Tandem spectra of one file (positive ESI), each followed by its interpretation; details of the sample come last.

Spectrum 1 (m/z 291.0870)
ms2 = {103.0546: 36, 105.0708: 31, 111.0463: 26, 115.0548: (21, "C9H7+"), 119.0498: (81, "C8H7O+"), 120.0809: 173, 123.0446: (702, "C7H7O2+"), 124.0484: 74, 131.0492: (21, "C9H7O+"), 133.0645: (25, "C9H9O+"), 137.0248: 36, 139.0045: 55, 139.0391: (1000, "C7H7O3+"), 140.0415: 104, 141.0446: 25, 143.0502: (45, "C10H7O+"), 147.0441: (354, "C9H7O2+"), 148.0481: 33, 151.0750: 21, 161.0600: (151, "C10H9O2+"), 163.0378: 38, 164.0822: 117, 165.0577: 93, 177.0530: 25, 179.0721: 32, 189.0570: 73, 207.0663: (121, "C11H11O4+ (loss of C4H4O2)"), 232.0964: 24, 234.1232: 78}
Assignment: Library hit: epicatechin; C15H14O6; [M+H]+; Oc1cc(O)c2c(c1)OC(c1ccc(O)c(O)c1)C(O)C2. Class: Flavonoids. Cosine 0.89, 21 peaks. RT 1.7 min.

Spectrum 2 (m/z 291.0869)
ms2 = {93.0331: 27, 111.0450: (24, "C6H7O2+"), 119.0490: (44, "C8H7O+"), 123.0445: (667, "C7H7O2+"), 124.0482: 51, 137.0223: 46, 139.0030: 22, 139.0387: (1000, "C7H7O3+"), 140.0418: 84, 143.0479: 62, 147.0437: (271, "C9H7O2+"), 148.0474: 30, 161.0597: (206, "C10H9O2+"), 165.0558: (89, "C9H9O3+"), 179.0727: 53, 189.0544: (35, "C11H9O3+"), 207.0652: (106, "C11H11O4+ (loss of C4H4O2)"), 234.1287: 34}
Assignment: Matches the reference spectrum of epicatechin. Formula C15H14O6, ion [M+H]+, structure Oc1cc(O)c2c(c1)OC(c1ccc(O)c(O)c1)C(O)C2. Could also be 3`,4,4`,5,7-Pentahydroxyflavan (Oc1cc(O)c2c(c1)OC(c1ccc(O)c(O)c1)CC2O). (Phenylpropanoids and polyketides > Flavonoids). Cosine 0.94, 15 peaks. RT 1.8 min.

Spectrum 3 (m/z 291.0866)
ms2 = {91.0541: 28, 93.0326: 20, 119.0493: (90, "C8H7O+"), 123.0442: (754, "C7H7O2+"), 124.0459: 39, 127.0412: 43, 133.0656: (47, "C9H9O+"), 137.0228: (35, "C7H5O3+"), 139.0392: (1000, "C7H7O3+"), 140.0438: 99, 143.0480: 69, 147.0449: (406, "C9H7O2+"), 153.0556: (30, "C8H9O3+"), 161.0593: (187, "C10H9O2+"), 162.0692: 27, 163.0399: (55, "C9H7O3+"), 164.0818: 39, 165.0552: (43, "C9H9O3+"), 177.0551: (24, "C10H9O3+"), 179.0717: (63, "C10H11O3+"), 189.0516: 83, 207.0671: 150}
Assignment: Level 2: epicatechin | C15H14O6 | [M+H]+ | Oc1cc(O)c2c(c1)OC(c1ccc(O)c(O)c1)C(O)C2 Ambiguous: 3`,4,4`,5,7-Pentahydroxyflavan (Oc1cc(O)c2c(c1)OC(c1ccc(O)c(O)c1)CC2O) fits too. Compound class: Phenylpropanoids and polyketides / Flavonoids. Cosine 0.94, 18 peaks. RT 1.8 min.

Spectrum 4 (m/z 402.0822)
ms2 = {106.0288: 36, 119.0472: 156, 124.0399: (71, "C6H6NO2+"), 147.0443: (1000, "C9H7O2+"), 148.0500: 99, 195.0882: 78, 279.0503: (372, "C13H11O7+"), 280.0525: 58, 286.1600: 36, 399.2343: 64}
Assignment: Ion formula C19H16NO9+; adduct and structure open. RT 2.2 min.

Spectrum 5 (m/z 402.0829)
ms2 = {91.0549: 30, 106.0283: 22, 119.0492: (142, "C8H7O+"), 124.0386: (107, "C6H6NO2+"), 147.0441: (1000, "C9H7O2+"), 148.0471: 85, 166.0500: 32, 195.0873: 31, 202.1071: 34, 279.0492: 397, 280.0536: 42, 286.1498: 26}
Assignment: Ion C19H16NO9+, likely [M+H]+ of C19H15NO9; structure open. RT 2.2 min.
Possible structures for C19H15NO9 [M+H]+ (probability): 0.21 O=C(C=Cc1ccc(O)cc1)OC(C(=O)O)C(OC(=O)c1cccnc1)C(=O)O (in silico); 0.79 none of these

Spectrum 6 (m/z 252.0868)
ms2 = {74.0250: 58, 88.0400: (156, "C3H6NO2+"), 91.0315: 43, 91.0547: (1000, "C7H7+ benzyl/tropylium"), 92.0576: 70, 116.0341: (72, "C4H6NO3+"), 134.0454: (242, "C4H8NO4+"), 136.0746: 54, 146.0611: (47, "C9H8NO+")}
Assignment: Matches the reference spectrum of Phenylacetylaspartic acid. Formula C12H13NO5, ion [M+H]+, structure O=C(O)CC(NC(=O)Cc1ccccc1)C(=O)O. Compound class: Organic acids and derivatives / Carboxylic acids and derivatives. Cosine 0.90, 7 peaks. RT 2.3 min.

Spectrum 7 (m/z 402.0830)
ms2 = {106.0291: 31, 119.0499: (156, "C8H7O+"), 124.0394: (147, "C6H6NO2+"), 147.0443: (1000, "C9H7O2+"), 148.0471: 110, 279.0506: (415, "C13H11O7+"), 280.0518: 68}
Assignment: Ion C19H16NO9+, likely [M+H]+ of C19H15NO9; structure open. Likely class: Carboxylic acids and derivatives. RT 2.5 min.
Possible structures for C19H15NO9 [M+H]+ (probability): 0.21 O=C(C=Cc1ccc(O)cc1)OC(C(=O)O)C(OC(=O)c1cccnc1)C(=O)O (in silico); 0.79 none of these

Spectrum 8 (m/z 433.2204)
ms2 = {112.0891: 69, 113.0690: 45, 115.0869: (148, "C5H11N2O+"), 120.0803: (168, "C8H10N+"), 129.0680: 87, 147.0466: 57, 158.0929: 34, 163.0392: (51, "C9H7O3+"), 166.0879: 152, 181.0959: 238, 209.0932: (201, "C10H13N2O3+"), 210.0988: 39, 227.1045: (68, "C11H11N6+"), 240.1443: 61, 251.1156: 67, 263.1445: 56, 268.1421: 141, 269.1337: 53, 286.1512: (1000, "C11H20N5O4+"), 287.1531: 114, 288.1322: 40, 288.1566: 39, 305.1619: (67, "C15H21N4O3+"), 370.1770: 38, 399.1838: 36, 433.2211: (713, "C20H29N6O5+ precursor")}
Assignment: Ion C20H29N6O5+, likely [M+H]+ of C20H28N6O5; structure open. Likely class: Polypeptides. RT 2.8 min.
Possible structures (probability): 0.14 N=C(N)NCCCC(NC(=O)C1CCC(=O)N1)C(=O)NC(Cc1ccccc1)C(=O)O as [M+H]+ (in silico); 0.04 Glu-Arg-Phe, NC(N)=NCCCC(NC(=O)C(N)CCC(=O)O)C(=O)NC(Cc1ccccc1)C(=O)O as [M+H-H2O]+; 0.82 none of these

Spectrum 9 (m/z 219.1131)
ms2 = {103.0551: (203, "C8H7+"), 113.0340: (101, "C4H5N2O2+"), 120.0808: (1000, "C8H10N+ (loss of C4H5NO2)"), 121.0838: 43, 128.0574: 120, 131.0504: (44, "C9H7O+ (loss of C3H8N2O)"), 146.0959: (154, "C10H12N+ (loss of C2H3NO2)"), 163.1227: (54, "C10H15N2+ (loss of C2O2)"), 199.0948: 45, 200.0892: 43}
Assignment: Ion C12H15N2O2+, likely [M+H]+ of C12H14N2O2; structure open. RT 2.9 min.
Possible structures for C12H14N2O2 [M+H]+ (probability): 0.45 Cyclo(L-Phe-Ala), CC1NC(=O)C(Cc2ccccc2)NC1=O; 0.55 none of these

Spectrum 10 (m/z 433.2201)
ms2 = {70.0658: 29, 84.0450: 35, 95.0600: 28, 112.0877: (78, "C5H10N3+"), 113.0706: 22, 115.0858: 163, 116.0710: 31, 120.0815: (172, "C8H10N+"), 129.0658: (63, "C5H9N2O2+"), 140.0807: 45, 154.0612: (59, "C6H8N3O2+"), 166.0861: (151, "C9H12NO2+"), 181.0973: (129, "C9H13N2O2+"), 185.1026: 22, 206.0874: 37, 209.0929: (297, "C10H13N2O3+"), 210.0937: 50, 223.1182: 46, 226.1204: 53, 227.1022: 49, 240.1448: 71, 251.1145: (99, "C11H15N4O3+"), 252.1126: 30, 263.1388: 33, 268.1396: 131, 269.1278: (103, "C14H15N5O+•"), 286.1508: (1000, "C11H20N5O4+"), 287.1532: 119, 291.1331: 28, 305.1613: (127, "C15H21N4O3+"), 306.1665: 21, 374.1713: (41, "C19H24N3O5+ (loss of CH5N3)"), 399.1669: 25, 416.2030: 33, 431.1506: 103, 433.2201: (868, "C20H29N6O5+ precursor")}
Assignment: Ion C20H29N6O5+, likely [M+H]+ of C20H28N6O5; structure open. Likely class: Polypeptides. RT 2.9 min.
Possible structures (probability): 0.14 N=C(N)NCCCC(NC(=O)C1CCC(=O)N1)C(=O)NC(Cc1ccccc1)C(=O)O as [M+H]+ (in silico); 0.04 Glu-Arg-Phe, NC(N)=NCCCC(NC(=O)C(N)CCC(=O)O)C(=O)NC(Cc1ccccc1)C(=O)O as [M+H-H2O]+; 0.82 none of these

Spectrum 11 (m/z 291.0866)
ms2 = {111.0446: (52, "C6H7O2+"), 119.0493: (55, "C8H7O+"), 123.0442: (546, "C7H7O2+"), 127.0410: 33, 133.0677: 20, 139.0397: (1000, "C7H7O3+"), 140.0428: 71, 143.0503: (46, "C10H7O+"), 147.0442: (302, "C9H7O2+"), 148.0479: 25, 151.0388: (23, "C8H7O3+"), 151.0768: 29, 161.0599: (177, "C10H9O2+"), 163.0394: (35, "C9H7O3+"), 165.0557: (77, "C9H9O3+"), 177.0573: 22, 179.0706: (85, "C10H11O3+"), 189.0550: (60, "C11H9O3+"), 207.0662: (147, "C11H11O4+ (loss of C4H4O2)"), 208.0674: 22}
Assignment: [M+H]+, C15H14O6, Oc1cc(O)c2c(c1)OC(c1ccc(O)c(O)c1)C(O)C2, epicatechin [level 2] Could also be 3`,4,4`,5,7-Pentahydroxyflavan (Oc1cc(O)c2c(c1)OC(c1ccc(O)c(O)c1)CC2O). RT 3.0 min.

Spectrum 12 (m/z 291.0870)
ms2 = {111.0454: 29, 119.0492: (76, "C8H7O+"), 123.0443: (690, "C7H7O2+"), 124.0479: 38, 133.0649: (22, "C9H9O+"), 137.0230: (27, "C7H5O3+"), 139.0390: (1000, "C7H7O3+"), 140.0427: 71, 143.0493: (49, "C10H7O+"), 147.0446: (340, "C9H7O2+"), 148.0464: 21, 151.0396: (27, "C8H7O3+"), 161.0595: (176, "C10H9O2+"), 163.0393: (41, "C9H7O3+"), 165.0549: (76, "C9H9O3+"), 177.0540: 31, 179.0718: 77, 189.0558: (52, "C11H9O3+"), 207.0656: (124, "C11H11O4+ (loss of C4H4O2)")}
Assignment: Level 2: epicatechin | C15H14O6 | [M+H]+ | Oc1cc(O)c2c(c1)OC(c1ccc(O)c(O)c1)C(O)C2 Ambiguous: 3`,4,4`,5,7-Pentahydroxyflavan (Oc1cc(O)c2c(c1)OC(c1ccc(O)c(O)c1)CC2O) fits too. RT 3.0 min.

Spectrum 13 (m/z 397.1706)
ms2 = {85.0286: (103, "C4H5O2+"), 97.0294: (44, "C5H5O2+"), 99.0447: (235, "C5H7O2+"), 100.0457: 47, 103.0391: (408, "C4H7O3+"), 104.0426: 59, 109.0277: (53, "C6H5O2+"), 127.0391: (1000, "C6H7O3+"), 128.0441: 83, 145.0487: 291, 187.0589: 42}
Assignment: Ion C16H29O11+, likely [M+H]+ of C16H28O11; structure open. Likely class: Saccharolipids. RT 3.1 min.

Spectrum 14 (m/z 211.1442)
ms2 = {107.0583: 42, 108.0670: 37, 109.0757: (60, "C6H9N2+"), 120.0840: 38, 121.0767: (208, "C7H9N2+ (loss of C4H10O2)"), 122.0841: (170, "C7H10N2+•"), 123.0928: (62, "C7H11N2+ (loss of C4H8O2)"), 124.0982: 68, 135.0934: 208, 136.0998: (741, "C8H12N2+•"), 137.1073: (1000, "C8H13N2+ (loss of C3H6O2)"), 138.1151: 52, 145.0749: 72, 146.0838: 79, 147.0696: 38, 147.0913: 36, 148.1018: 47, 149.1077: (134, "C9H13N2+ (loss of C2H6O2)"), 150.1140: 137, 151.0849: 40, 159.0920: (101, "C10H11N2+ (loss of CH8O2)"), 160.0984: 314, 161.1078: (204, "C10H13N2+ (loss of CH6O2)"), 162.1112: 49, 163.1240: (113, "C10H15N2+ (loss of CH4O2)"), 173.1095: 50, 175.1205: 276, 193.1340: (243, "C11H17N2O+ (loss of H2O)"), 194.1373: 58, 211.1433: (135, "C11H19N2O2+ precursor")}
Assignment: Ion C11H19N2O2+, likely [M+H]+ of C11H18N2O2; structure open. Likely class: Diazines. RT 3.2 min.

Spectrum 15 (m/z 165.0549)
ms2 = {65.0403: 38, 91.0549: (751, "C7H7+ (loss of C2H2O3)"), 92.0575: 51, 119.0493: (1000, "C8H7O+ (loss of CH2O2)"), 120.0554: 49, 120.0755: 35, 123.0462: 41, 147.0458: 507, 148.0454: 36}
Assignment: Ion formula C9H9O3+; adduct and structure open. Likely class: Cinnamic acids and derivatives. RT 3.2 min.

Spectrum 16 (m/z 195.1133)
ms2 = {94.0669: 49, 107.0600: (66, "C6H7N2+ (loss of C4H8O2)"), 109.0414: 32, 110.0713: 37, 120.0801: (62, "C8H10N+ (loss of C2H5NO2)"), 121.0758: (141, "C7H9N2+ (loss of C3H6O2)"), 122.0608: (146, "C7H8NO+ (loss of C3H7NO)"), 122.0845: (232, "C7H10N2+•"), 123.0416: 32, 123.0909: 115, 135.0900: 79, 136.1003: 46, 138.0643: 141, 149.1074: (1000, "C9H13N2+ (loss of CH2O2)"), 150.1101: 80}
Assignment: Ion C10H15N2O2+, likely [M+H]+ of C10H14N2O2; structure open. Likely class: Diazines. RT 3.3 min.
Possible structures for C10H14N2O2 [M+H]+ (probability): 0.10 4-(5,6-dimethylpyrazin-2-yl)butanoic acid, Cc1ncc(CCCC(=O)O)nc1C; 0.07 Cc1cnc(C)c(CCCC(=O)O)n1 (in silico); 0.04 Cc1cnc(CCCC(=O)O)c(C)n1 (in silico); 0.79 none of these

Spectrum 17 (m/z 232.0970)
ms2 = {79.0548: (72, "C6H7+"), 91.0552: (142, "C7H7+"), 103.0543: (458, "C8H7+"), 105.0750: 47, 107.0495: (195, "C7H7O+"), 115.0517: 45, 120.0811: (148, "C8H10N+"), 121.0623: 32, 128.0619: 47, 129.0712: (78, "C10H9+"), 130.0649: (474, "C9H8N+"), 131.0508: 53, 131.0695: 90, 141.0704: (90, "C11H9+ (loss of C2H5NO3)"), 142.0636: 69, 143.0735: (248, "C10H9N+•"), 144.0781: 45, 149.1062: 41, 152.0494: 31, 156.0812: (200, "C11H10N+ (loss of C2H4O3)"), 158.0974: (177, "C11H12N+ (loss of C2H2O3)"), 160.0770: 39, 160.0964: 73, 168.0830: 95, 170.0577: 48, 184.0759: (377, "C12H10NO+ (loss of CH4O2)"), 185.0780: 62, 186.0430: 30, 186.0916: (1000, "C12H12NO+ (loss of CH2O2)"), 187.0942: 129, 200.0738: 46, 212.0629: 30, 212.1068: 46}
Assignment: Best formula C13H13NO3 as [M+H]+; not identified further. RT 3.7 min.

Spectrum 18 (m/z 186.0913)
ms2 = {91.0536: (131, "C7H7+ (loss of C5H5NO)"), 115.0544: (726, "C9H7+ (loss of C3H5NO)"), 116.0600: 53, 117.0579: 219, 118.0653: (1000, "C8H8N+ (loss of C4H4O)"), 119.0642: 62, 128.0530: 72, 130.0653: (340, "C9H8N+ (loss of C3H4O)"), 141.0620: 122, 142.0653: (696, "C10H8N+ (loss of C2H4O)"), 143.0728: (998, "C10H9N+•"), 144.0788: 294, 146.0601: (368, "C9H8NO+ (loss of C3H4)"), 155.0588: 59, 156.0817: (197, "C11H10N+ (loss of CH2O)"), 168.0806: (69, "C12H10N+ (loss of H2O)"), 169.0765: 72, 170.0597: (365, "C11H8NO+ (loss of CH4)"), 184.0717: 57, 186.0902: (244, "C12H12NO+ precursor")}
Assignment: Ion formula probably C12H12NO+. RT 3.7 min.

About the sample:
Source given for the study: food metagenome
Acquired on: maXis
Study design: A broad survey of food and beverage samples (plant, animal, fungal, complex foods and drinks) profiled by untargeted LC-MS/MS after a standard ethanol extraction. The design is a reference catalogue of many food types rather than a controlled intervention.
This injection: setting: solid material, frozen; method: C18 reverse phase UHPLC, ESI positive, Bruker maXis impact HD; material: MMs_Peanut_Chocolate_Candies; extract: ethanol-water (19:1); food category: food_source_complex
Study: GFOP - Food - Beverage - Data set 1
Accession: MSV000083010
